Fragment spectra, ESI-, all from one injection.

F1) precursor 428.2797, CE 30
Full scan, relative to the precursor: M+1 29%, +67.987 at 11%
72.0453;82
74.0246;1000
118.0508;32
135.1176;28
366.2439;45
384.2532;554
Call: Ion C26H38NO4-, likely [M-H]- of C26H39NO4; structure open. Likely class: Carboxylic acids and derivatives. Estimated probability 0.99. Elutes at 6.0 min.
Peak assignments: 384.2532 C24H34NO3- loss of C2H4O; 366.2439 C24H32NO2- loss of C2H6O2; 74.0246 C2H4NO2-; 72.0453 C3H6NO-

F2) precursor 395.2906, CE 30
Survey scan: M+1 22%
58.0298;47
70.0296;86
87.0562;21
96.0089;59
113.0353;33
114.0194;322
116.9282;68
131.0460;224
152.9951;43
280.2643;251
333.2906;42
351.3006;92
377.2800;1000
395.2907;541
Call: Composition C22H39N2O4-; not identified further. Likely class: Carboxylic acids and derivatives. Estimated probability 1.00. Elutes at 6.1 min.
Peak assignments: 395.2907 precursor; 377.2800 C22H37N2O3- loss of H2O; 351.3006 C21H39N2O2- loss of CO2; 333.2906 C21H37N2O- loss of CH2O3; 280.2643 C18H34NO-; 131.0460 C4H7N2O3-; 114.0194 C4H4NO3-; 96.0089 C4H2NO2-; 70.0296 C3H4NO-; 58.0298 C2H4NO-

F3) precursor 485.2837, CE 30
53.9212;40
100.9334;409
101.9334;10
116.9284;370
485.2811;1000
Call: Unknown. Elutes at 6.3 min.

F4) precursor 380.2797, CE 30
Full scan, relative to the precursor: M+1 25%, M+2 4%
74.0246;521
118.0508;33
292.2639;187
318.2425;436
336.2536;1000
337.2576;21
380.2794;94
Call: Composition C22H38NO4-; not identified further. Likely class: Carboxylic acids and derivatives. Possibly formed in the source. Estimated probability 1.00. Elutes at 6.1 min.
Peak assignments: 380.2794 precursor; 336.2536 C20H34NO3- loss of C2H4O; 318.2425 C20H32NO2- loss of C2H6O2; 292.2639 C19H34NO- loss of C3H4O3; 74.0246 C2H4NO2-

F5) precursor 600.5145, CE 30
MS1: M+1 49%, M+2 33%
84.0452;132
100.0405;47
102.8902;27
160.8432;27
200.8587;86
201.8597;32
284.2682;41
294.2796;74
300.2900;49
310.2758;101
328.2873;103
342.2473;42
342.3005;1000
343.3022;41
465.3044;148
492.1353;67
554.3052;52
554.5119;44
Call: No annotation. Elutes at 6.3 min.

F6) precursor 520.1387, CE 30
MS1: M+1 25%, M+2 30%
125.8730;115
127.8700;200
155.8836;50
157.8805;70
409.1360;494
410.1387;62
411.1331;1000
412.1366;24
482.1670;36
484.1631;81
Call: No annotation. Elutes at 6.1 min.

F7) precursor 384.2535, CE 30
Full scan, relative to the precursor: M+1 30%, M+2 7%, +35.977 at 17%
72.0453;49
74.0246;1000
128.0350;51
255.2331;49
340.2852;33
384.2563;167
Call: Composition C24H34NO3-; not identified further. Likely class: Carboxylic acids and derivatives. Estimated probability 0.97. Elutes at 6.1 min.
Peak assignments: 384.2563 precursor; 128.0350 C5H6NO3-; 74.0246 C2H4NO2-; 72.0453 C3H6NO-

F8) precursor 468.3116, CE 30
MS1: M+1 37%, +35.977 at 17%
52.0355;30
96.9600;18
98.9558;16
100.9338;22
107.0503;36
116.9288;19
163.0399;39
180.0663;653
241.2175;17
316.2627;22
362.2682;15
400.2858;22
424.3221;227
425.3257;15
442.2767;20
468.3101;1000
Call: Ion C29H42NO4-, likely [M-H]- of C29H43NO4; structure open. Likely class: Carboxylic acids and derivatives. Estimated probability 0.95. Elutes at 6.2 min.
Peak assignments: 468.3101 precursor; 424.3221 C28H42NO2- loss of CO2; 180.0663 C9H10NO3-; 163.0399 C9H7O3-; 107.0503 C7H7O-

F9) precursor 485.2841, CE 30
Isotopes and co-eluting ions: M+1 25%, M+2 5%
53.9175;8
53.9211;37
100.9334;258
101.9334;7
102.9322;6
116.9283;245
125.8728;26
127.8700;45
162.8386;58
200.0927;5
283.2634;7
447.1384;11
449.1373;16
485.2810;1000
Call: Unknown. Elutes at 6.2 min.

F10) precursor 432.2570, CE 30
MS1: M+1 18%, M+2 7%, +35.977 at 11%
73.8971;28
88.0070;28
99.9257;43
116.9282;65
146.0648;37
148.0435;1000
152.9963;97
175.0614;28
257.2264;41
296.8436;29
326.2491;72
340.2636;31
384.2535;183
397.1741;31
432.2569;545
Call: Ion C25H38NO3S-, likely [M-H]- of C25H39NO3S; structure open. Likely class: Carboxylic acids and derivatives. Estimated probability 0.91. Elutes at 6.2 min.
Peak assignments: 432.2569 precursor; 384.2535 C24H34NO3- loss of CH4S; 326.2491 C22H32NO-; 257.2264 C19H29-; 148.0435 C5H10NO2S-

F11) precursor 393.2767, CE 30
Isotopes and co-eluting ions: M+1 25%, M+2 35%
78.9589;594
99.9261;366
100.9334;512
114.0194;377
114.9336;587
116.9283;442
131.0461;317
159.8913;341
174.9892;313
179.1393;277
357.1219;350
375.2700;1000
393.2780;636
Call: Unknown. Elutes at 6.0 min.

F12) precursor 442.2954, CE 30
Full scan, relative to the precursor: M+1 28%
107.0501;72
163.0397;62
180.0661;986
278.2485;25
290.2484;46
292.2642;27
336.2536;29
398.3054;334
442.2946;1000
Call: Composition C27H40NO4-; not identified further. Likely class: Carboxylic acids and derivatives. Estimated probability 1.00. Elutes at 6.1 min.
Peak assignments: 442.2946 precursor; 398.3054 C26H40NO2- loss of CO2; 290.2484 C19H32NO-; 180.0661 C9H10NO3-; 163.0397 C9H7O3-; 107.0501 C7H7O-

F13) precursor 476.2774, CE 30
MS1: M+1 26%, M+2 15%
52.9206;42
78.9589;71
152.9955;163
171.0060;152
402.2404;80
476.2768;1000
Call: Composition C23H43NO7P-; not identified further. Likely class: Glycerophospholipids. Estimated probability 0.99. Elutes at 6.1 min.
Peak assignments: 476.2768 precursor; 402.2404 C20H37NO5P- loss of C3H6O2; 171.0060 C3H8O6P-; 152.9955 C3H6O5P-; 78.9589 O3P-

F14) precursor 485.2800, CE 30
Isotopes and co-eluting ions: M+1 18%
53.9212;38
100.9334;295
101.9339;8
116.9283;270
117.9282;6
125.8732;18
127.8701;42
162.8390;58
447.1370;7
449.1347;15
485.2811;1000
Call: Unknown. Elutes at 6.2 min.

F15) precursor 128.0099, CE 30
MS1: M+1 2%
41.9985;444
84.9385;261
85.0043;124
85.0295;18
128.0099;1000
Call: Composition C3H2N3O3-; not identified further. Estimated probability 1.00. Elutes at 6.0 min.
Peak assignments: 128.0099 precursor; 85.0043 C2HN2O2- loss of HNCO; 41.9985 CNO- loss of C2H2N2O2

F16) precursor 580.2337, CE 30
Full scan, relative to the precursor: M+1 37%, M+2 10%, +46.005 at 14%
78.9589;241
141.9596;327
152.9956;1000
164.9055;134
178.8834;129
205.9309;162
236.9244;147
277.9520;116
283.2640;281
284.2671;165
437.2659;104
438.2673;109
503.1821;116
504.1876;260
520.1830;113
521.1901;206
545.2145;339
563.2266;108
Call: Unassigned. Elutes at 6.2 min.

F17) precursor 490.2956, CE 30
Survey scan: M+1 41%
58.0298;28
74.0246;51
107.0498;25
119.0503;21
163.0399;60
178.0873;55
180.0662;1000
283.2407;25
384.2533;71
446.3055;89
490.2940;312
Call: Ion C31H40NO4-, likely [M-H]- of C31H41NO4; structure open. Likely class: Carboxylic acids and derivatives. Estimated probability 0.99. Elutes at 6.0 min.
Peak assignments: 490.2940 precursor; 446.3055 C30H40NO2- loss of CO2; 384.2533 C24H34NO3-; 180.0662 C9H10NO3-; 178.0873 C10H12NO2-; 163.0399 C9H7O3-; 74.0246 C2H4NO2-

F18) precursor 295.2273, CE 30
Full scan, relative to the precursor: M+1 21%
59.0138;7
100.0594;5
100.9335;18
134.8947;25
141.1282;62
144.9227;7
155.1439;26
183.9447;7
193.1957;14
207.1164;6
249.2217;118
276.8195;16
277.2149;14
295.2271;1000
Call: Composition C18H31O3-; not identified further. Likely class: Fatty Acyls. Estimated probability 1.00. Elutes at 6.2 min.
Peak assignments: 295.2271 precursor; 249.2217 C17H29O- loss of CH2O2; 193.1957 C14H25-; 155.1439 C10H19O-; 141.1282 C9H17O-; 59.0138 C2H3O2-

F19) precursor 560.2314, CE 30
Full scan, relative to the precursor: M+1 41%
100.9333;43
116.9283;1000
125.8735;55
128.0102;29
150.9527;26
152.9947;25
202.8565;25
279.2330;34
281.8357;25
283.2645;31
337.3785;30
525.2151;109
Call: Not annotated. Elutes at 6.1 min.

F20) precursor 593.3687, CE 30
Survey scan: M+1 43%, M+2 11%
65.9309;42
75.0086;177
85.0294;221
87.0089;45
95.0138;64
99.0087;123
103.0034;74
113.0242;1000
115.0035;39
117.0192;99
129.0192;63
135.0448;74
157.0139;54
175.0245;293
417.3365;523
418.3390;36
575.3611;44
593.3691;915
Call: Composition C33H53O9-; not identified further. Estimated probability 0.98. Elutes at 6.0 min.
Peak assignments: 593.3691 precursor; 417.3365 C27H45O3-; 175.0245 C6H7O6-; 157.0139 C6H5O5-; 135.0448 C8H7O2-; 129.0192 C5H5O4-; 117.0192 C4H5O4-; 113.0242 C5H5O3-; 103.0034 C3H3O4-; 99.0087 C4H3O3-; 95.0138 C5H3O2-; 87.0089 C3H3O3-; 85.0294 C4H5O2-; 75.0086 C2H3O3-

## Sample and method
Organism: Mus musculus
Mass spectrometer: Thermo Orbitrap Exploris 120
Time: 8 weeks
Dose: 12 mg/kg
Extract: 80% methanol-water
Treatment: sodium fluoride (gavage)
Material: ileal contents
Strain: C57BL/6J
Dataset: High fluoride exposure disrupts the intestinal microbiota and induces intestinal barrier damage
